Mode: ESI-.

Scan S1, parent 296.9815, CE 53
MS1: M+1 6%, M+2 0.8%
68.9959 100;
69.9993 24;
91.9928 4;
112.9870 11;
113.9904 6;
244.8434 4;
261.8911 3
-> Composition C5H4F6NaO6-; not identified further. This ion alone may not settle the call. Retention time: 0.2 min.

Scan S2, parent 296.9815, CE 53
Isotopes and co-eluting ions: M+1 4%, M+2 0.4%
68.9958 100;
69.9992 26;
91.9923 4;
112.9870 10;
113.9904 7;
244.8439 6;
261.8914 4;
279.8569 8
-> Composition C5H4F6NaO6-; not identified further. This ion alone may not settle the call. Retention time: 0.7 min.

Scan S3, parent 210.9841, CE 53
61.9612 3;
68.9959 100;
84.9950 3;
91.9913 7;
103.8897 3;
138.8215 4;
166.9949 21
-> Composition C4HF6O3-; not identified further. This ion alone may not settle the call. Retention time: 1.3 min.

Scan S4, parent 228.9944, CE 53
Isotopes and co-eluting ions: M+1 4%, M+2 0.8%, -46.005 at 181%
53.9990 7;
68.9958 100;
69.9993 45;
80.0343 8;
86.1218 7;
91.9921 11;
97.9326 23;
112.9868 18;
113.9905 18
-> Composition C4H3F6O4-; not identified further. This ion alone may not settle the call. Retention time: 10.4 min.

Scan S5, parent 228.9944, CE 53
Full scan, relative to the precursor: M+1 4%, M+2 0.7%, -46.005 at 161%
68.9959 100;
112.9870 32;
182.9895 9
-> Composition C4H3F6O4-; not identified further. Retention time: 32.1 min.

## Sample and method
Mass spectrometer: Thermo Q Exactive Orbitrap
Sample: run type: blank
Dataset: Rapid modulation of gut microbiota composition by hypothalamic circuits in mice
